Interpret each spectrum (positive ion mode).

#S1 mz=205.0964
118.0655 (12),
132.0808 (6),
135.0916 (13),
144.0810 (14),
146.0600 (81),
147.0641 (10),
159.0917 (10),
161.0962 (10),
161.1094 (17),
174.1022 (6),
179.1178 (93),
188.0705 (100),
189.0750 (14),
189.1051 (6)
C11H13N2O2+; most likely C11H12N2O2 as [M+H]+. No structure assigned. Elutes at 1.0 min.
Assigned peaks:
- 118.0655 C8H8N+
- 132.0808 C9H10N+
- 135.0916 C8H11N2+
- 144.0810 C10H10N+
- 146.0600 C9H8NO+
- 159.0917 C10H11N2+
- 188.0705 C11H10NO2+
Possible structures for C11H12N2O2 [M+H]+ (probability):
- Tryptophan, NC(Cc1c[nH]c2ccccc12)C(=O)O (25%)
- 2-(1H-indol-3-ylmethylamino)acetic acid, O=C(O)CNCc1c[nH]c2ccccc12 (7%)
- other (68%)

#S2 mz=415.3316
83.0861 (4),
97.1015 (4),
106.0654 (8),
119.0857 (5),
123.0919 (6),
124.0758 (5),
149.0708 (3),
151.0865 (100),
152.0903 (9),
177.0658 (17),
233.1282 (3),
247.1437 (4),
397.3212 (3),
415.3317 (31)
C26H43N2O2+; most likely C26H42N2O2 as [M+H]+. No structure assigned. Elutes at 8.2 min.
Assigned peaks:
- 106.0654 C7H8N+
- 119.0857 C9H11+
- 123.0919 C7H11N2+
- 124.0758 C7H10NO+
- 151.0865 C8H11N2O+
- 177.0658 C9H9N2O2+
- 415.3317 C26H43N2O2+ precursor

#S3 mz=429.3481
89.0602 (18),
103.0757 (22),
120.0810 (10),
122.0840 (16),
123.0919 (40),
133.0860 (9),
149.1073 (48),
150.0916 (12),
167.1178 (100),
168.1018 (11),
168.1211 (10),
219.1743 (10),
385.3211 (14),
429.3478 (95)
C27H45N2O2+; most likely C27H44N2O2 as [M+H]+. No structure assigned. Elutes at 7.4 min.
Assigned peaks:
- 103.0757 C5H11O2+
- 120.0810 C8H10N+
- 123.0919 C7H11N2+
- 149.1073 C9H13N2+
- 150.0916 C9H12NO+
- 167.1178 C9H15N2O+
- 168.1018 C9H14NO2+
- 219.1743 C15H23O+
- 385.3211 C25H41N2O+
- 429.3478 C27H45N2O2+ precursor

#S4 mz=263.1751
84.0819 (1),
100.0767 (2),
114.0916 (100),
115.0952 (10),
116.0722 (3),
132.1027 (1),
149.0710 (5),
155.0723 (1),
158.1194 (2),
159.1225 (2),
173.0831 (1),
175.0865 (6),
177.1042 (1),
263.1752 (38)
C15H23N2O2+; most likely C15H22N2O2 as [M+H]+. No structure assigned. Elutes at 1.6 min.
Assigned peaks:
- 114.0916 C6H12NO+
- 149.0710 C8H9N2O+
- 175.0865 C10H11N2O+
- 263.1752 C15H23N2O2+ precursor
Possible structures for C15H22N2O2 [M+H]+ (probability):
- N-(2,6-dimethylphenyl)-2-morpholin-4-ylpropanamide, Cc1cccc(C)c1NC(=O)C(C)N1CCOCC1 (13%)
- other (87%)

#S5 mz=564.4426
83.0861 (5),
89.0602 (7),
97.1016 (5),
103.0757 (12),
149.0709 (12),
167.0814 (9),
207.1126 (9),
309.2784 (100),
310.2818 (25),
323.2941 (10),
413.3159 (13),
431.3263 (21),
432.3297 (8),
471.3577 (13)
Composition C30H62NO8+; not identified further. Elutes at 8.4 min.
Assigned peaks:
- 83.0861 C6H11+
- 97.1016 C7H13+
- 103.0757 C5H11O2+
- 309.2784 C20H37O2+

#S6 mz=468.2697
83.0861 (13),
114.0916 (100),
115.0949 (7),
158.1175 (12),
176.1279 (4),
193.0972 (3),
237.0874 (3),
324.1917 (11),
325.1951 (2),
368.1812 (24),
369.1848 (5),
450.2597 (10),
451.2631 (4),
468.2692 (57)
C23H38N3O7+; most likely C23H37N3O7 as [M+H]+. No structure assigned. Elutes at 3.0 min.
Assigned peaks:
- 83.0861 C6H11+
- 114.0916 C6H12NO+
- 158.1175 C8H16NO2+
- 176.1279 C8H18NO3+
- 324.1917 C16H26N3O4+
- 368.1812 C17H26N3O6+
- 450.2597 C23H36N3O6+
- 468.2692 C23H38N3O7+ precursor

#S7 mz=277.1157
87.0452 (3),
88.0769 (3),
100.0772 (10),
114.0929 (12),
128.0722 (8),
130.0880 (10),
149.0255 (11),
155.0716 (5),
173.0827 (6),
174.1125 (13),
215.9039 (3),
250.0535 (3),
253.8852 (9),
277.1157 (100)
Composition C12H18N2NaO4+; not identified further. This ion alone may not settle the call. Elutes at 1.2 min.
Assigned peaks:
- 87.0452 C4H7O2+
- 88.0769 C4H10NO+
- 100.0772 C5H10NO+
- 114.0929 C6H12NO+
- 128.0722 C6H10NO2+
- 130.0880 C6H12NO2+
- 174.1125 C8H16NO3+
- 277.1157 C12H18N2NaO4+ precursor

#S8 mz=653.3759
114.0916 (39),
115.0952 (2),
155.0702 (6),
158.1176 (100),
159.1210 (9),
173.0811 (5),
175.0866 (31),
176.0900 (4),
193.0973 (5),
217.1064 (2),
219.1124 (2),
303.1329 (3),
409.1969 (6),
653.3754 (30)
Unknown. Elutes at 2.1 min.

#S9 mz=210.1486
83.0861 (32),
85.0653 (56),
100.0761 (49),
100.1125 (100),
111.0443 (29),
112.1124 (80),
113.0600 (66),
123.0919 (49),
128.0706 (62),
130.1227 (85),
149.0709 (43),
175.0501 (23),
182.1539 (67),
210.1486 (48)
Composition C12H20NO2+; not identified further. Elutes at 3.0 min.
Assigned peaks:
- 83.0861 C6H11+
- 85.0653 C5H9O+
- 100.0761 C5H10NO+
- 100.1125 C6H14N+
- 111.0443 C6H7O2+
- 112.1124 C7H14N+
- 113.0600 C6H9O2+
- 128.0706 C6H10NO2+
- 130.1227 C7H16NO+
- 182.1539 C11H20NO+
- 210.1486 C12H20NO2+ precursor

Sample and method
Species: Homo sapiens
Instrument: Q Exactive
Study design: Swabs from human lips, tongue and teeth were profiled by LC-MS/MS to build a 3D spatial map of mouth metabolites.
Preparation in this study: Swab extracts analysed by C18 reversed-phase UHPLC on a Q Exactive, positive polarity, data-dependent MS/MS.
Material: mouth swab
Method: C18 RP-UHPLC, Q Exactive, positive mode
Title: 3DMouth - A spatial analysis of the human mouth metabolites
